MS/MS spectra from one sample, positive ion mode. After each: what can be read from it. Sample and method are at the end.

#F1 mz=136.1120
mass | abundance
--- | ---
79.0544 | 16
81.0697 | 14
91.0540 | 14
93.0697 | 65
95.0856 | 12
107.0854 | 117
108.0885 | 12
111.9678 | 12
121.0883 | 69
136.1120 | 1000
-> Ion formula C9H14N+; adduct and structure open. Confidence 1.00. RT 7.5 min.
Peak formulas, by exact mass: 136.1120 C9H14N+ precursor; 121.0883 C8H11N+•; 107.0854 C8H11+ (loss of CH3N); 95.0856 C7H11+ (loss of C2H3N); 93.0697 C7H9+ (loss of C2H5N); 91.0540 C7H7+ (loss of C2H7N); 81.0697 C6H9+ (loss of C3H5N); 79.0544 C6H7+ (loss of C3H7N)

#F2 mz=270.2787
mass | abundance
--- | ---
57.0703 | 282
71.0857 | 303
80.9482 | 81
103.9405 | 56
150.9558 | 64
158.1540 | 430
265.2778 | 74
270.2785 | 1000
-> Likely formula C17H35NO ([M+H]+, ion C17H36NO+). Confidence 0.96. RT 7.8 min.
Peak formulas, by exact mass: 270.2785 C17H36NO+ precursor; 158.1540 C9H20NO+; 71.0857 C5H11+; 57.0703 C4H9+
Possible structures for C17H35NO [M+H]+ (probability): N,N-bis(2-ethylhexyl)formamide, CCCCC(CC)CN(C=O)CC(CC)CCCC: 0.28; N,N-dioctylformamide, CCCCCCCCN(C=O)CCCCCCCC: 0.06; N-octylnonanamide, CCCCCCCCNC(=O)CCCCCCCC: 0.04; not listed: 0.62

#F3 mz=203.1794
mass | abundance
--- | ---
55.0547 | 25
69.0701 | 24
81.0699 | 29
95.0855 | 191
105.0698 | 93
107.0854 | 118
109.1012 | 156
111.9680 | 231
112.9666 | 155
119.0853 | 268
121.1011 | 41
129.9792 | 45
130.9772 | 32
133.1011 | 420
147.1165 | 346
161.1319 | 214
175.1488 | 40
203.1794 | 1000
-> Ion formula C15H23+; adduct and structure open. Confidence 1.00. RT 7.5 min.
Peak formulas, by exact mass: 203.1794 C15H23+ precursor; 175.1488 C13H19+ (loss of C2H4); 161.1319 C12H17+ (loss of C3H6); 147.1165 C11H15+ (loss of C4H8); 133.1011 C10H13+ (loss of C5H10); 121.1011 C9H13+ (loss of C6H10); 119.0853 C9H11+ (loss of C6H12); 109.1012 C8H13+ (loss of C7H10); 107.0854 C8H11+ (loss of C7H12); 105.0698 C8H9+ (loss of C7H14); 95.0855 C7H11+; 81.0699 C6H9+; 69.0701 C5H9+; 55.0547 C4H7+

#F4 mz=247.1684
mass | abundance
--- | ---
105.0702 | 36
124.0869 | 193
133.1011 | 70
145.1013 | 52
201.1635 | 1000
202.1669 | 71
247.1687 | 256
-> Likely formula C16H22O2 ([M+H]+, ion C16H23O2+). Confidence 0.92. RT 7.7 min.
Peak formulas, by exact mass: 247.1687 C16H23O2+ precursor; 201.1635 C15H21+ (loss of CH2O2); 145.1013 C11H13+; 133.1011 C10H13+
Possible structures for C16H22O2 [M+H]+ (probability): 2-[4-[(1R,2R)-2-methylcyclohexyl]phenyl]propanoic acid, CC(C(=O)O)c1ccc(C2CCCCC2C)cc1: 0.12; not listed: 0.88

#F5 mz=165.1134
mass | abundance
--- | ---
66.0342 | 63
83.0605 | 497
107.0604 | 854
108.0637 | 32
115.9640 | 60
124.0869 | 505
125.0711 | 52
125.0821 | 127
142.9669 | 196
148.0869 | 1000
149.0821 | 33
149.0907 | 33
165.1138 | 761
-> Ion formula C8H13N4+; adduct and structure open. Confidence 1.00. RT 11.8 min.
Peak formulas, by exact mass: 165.1138 C8H13N4+ precursor; 148.0869 C8H10N3+ (loss of NH3); 125.0821 C5H9N4+ (loss of C3H4); 124.0869 C6H10N3+ (loss of C2H3N); 107.0604 C6H7N2+ (loss of C2H6N2); 83.0605 C4H7N2+ (loss of C4H6N2); 66.0342 C4H4N+ (loss of C4H9N3)

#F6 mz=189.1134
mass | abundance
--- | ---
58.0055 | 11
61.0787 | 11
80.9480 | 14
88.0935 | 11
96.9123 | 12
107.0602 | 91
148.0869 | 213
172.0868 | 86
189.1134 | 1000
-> Ion formula C10H13N4+; adduct and structure open. Confidence 0.99. RT 11.8 min.
Peak formulas, by exact mass: 189.1134 C10H13N4+ precursor; 172.0868 C10H10N3+ (loss of NH3); 148.0869 C8H10N3+ (loss of C2H3N); 107.0602 C6H7N2+ (loss of C4H6N2)

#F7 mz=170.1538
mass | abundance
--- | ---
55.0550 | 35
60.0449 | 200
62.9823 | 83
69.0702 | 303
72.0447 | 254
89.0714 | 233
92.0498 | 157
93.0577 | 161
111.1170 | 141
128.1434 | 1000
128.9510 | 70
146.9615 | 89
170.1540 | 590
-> Ion formula C10H20NO+; adduct and structure open. Confidence 1.00. RT 11.7 min.
Peak formulas, by exact mass: 170.1540 C10H20NO+ precursor; 128.1434 C8H18N+ (loss of C2H2O); 111.1170 C8H15+ (loss of C2H5NO); 72.0447 C3H6NO+ (loss of C7H14); 69.0702 C5H9+; 60.0449 C2H6NO+

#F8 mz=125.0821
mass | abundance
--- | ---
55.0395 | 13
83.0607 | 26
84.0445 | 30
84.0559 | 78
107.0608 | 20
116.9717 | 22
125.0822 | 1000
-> Ion formula C5H9N4+; adduct and structure open. Confidence 1.00. RT 10.6 min.
Peak formulas, by exact mass: 125.0822 C5H9N4+ precursor; 84.0559 C3H6N3+ (loss of C2H3N); 83.0607 C4H7N2+ (loss of CH2N2)

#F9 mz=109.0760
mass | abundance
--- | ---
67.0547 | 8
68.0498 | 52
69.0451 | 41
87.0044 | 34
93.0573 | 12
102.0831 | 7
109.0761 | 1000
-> Ion formula C6H9N2+; adduct and structure open. Confidence 1.00. RT 11.7 min.
Peak formulas, by exact mass: 109.0761 C6H9N2+ precursor; 93.0573 C6H7N+•; 69.0451 C3H5N2+ (loss of C3H4); 68.0498 C4H6N+ (loss of C2H3N); 67.0547 C5H7+ (loss of CH2N2)

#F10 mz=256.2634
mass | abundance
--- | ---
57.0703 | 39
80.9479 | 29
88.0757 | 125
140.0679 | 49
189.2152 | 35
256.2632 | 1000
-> Likely formula C16H33NO ([M+H]+, ion C16H34NO+). Confidence 0.90. RT 7.6 min.
Peak formulas, by exact mass: 256.2632 C16H34NO+ precursor; 88.0757 C4H10NO+; 57.0703 C4H9+
Possible structures for C16H33NO [M+H]+ (probability): 4-Dodecylmorpholine, CCCCCCCCCCCCN1CCOCC1: 0.39; Palmitamide, CCCCCCCCCCCCCCCC(N)=O: 0.05; not listed: 0.56

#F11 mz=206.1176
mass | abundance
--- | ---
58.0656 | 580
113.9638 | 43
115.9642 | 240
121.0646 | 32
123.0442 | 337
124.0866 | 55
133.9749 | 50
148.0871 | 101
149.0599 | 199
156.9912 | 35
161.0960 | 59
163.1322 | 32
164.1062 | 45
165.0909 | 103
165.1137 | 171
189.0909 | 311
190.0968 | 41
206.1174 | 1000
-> Ion formula C12H16NO2+; adduct and structure open. Confidence 0.99. RT 11.8 min.
Peak formulas, by exact mass: 206.1174 C12H16NO2+ precursor; 189.0909 C12H13O2+ (loss of NH3); 165.0909 C10H13O2+ (loss of C2H3N); 164.1062 C10H14NO+ (loss of C2H2O); 161.0960 C11H13O+ (loss of CH3NO); 149.0599 C9H9O2+ (loss of C3H7N); 123.0442 C7H7O2+ (loss of C5H9N); 121.0646 C8H9O+ (loss of C4H7NO); 58.0656 C3H8N+

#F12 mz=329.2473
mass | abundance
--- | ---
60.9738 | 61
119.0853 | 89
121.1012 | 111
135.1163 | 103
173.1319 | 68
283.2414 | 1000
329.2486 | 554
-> Ion formula C22H33O2+; adduct and structure open. Confidence 0.99. RT 7.5 min.
Peak formulas, by exact mass: 329.2486 C22H33O2+ precursor; 283.2414 C21H31+ (loss of CH2O2); 173.1319 C13H17+; 135.1163 C10H15+; 121.1012 C9H13+; 119.0853 C9H11+

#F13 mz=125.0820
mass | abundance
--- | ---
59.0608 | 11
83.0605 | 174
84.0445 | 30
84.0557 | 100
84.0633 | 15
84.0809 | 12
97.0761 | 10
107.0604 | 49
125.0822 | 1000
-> Ion formula C5H9N4+; adduct and structure open. Confidence 1.00. RT 11.8 min.
Peak formulas, by exact mass: 125.0822 C5H9N4+ precursor; 84.0557 C3H6N3+ (loss of C2H3N); 83.0605 C4H7N2+ (loss of CH2N2); 59.0608 C2H7N2+ (loss of C3H2N2)

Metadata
Organism: Rattus
Mass spectrometer: Q Exactive
Preparation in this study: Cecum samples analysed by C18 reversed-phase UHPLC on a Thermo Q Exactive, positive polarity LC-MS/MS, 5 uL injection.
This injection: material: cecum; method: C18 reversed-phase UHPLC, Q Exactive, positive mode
Project: SEED - Rat Cecum
MassIVE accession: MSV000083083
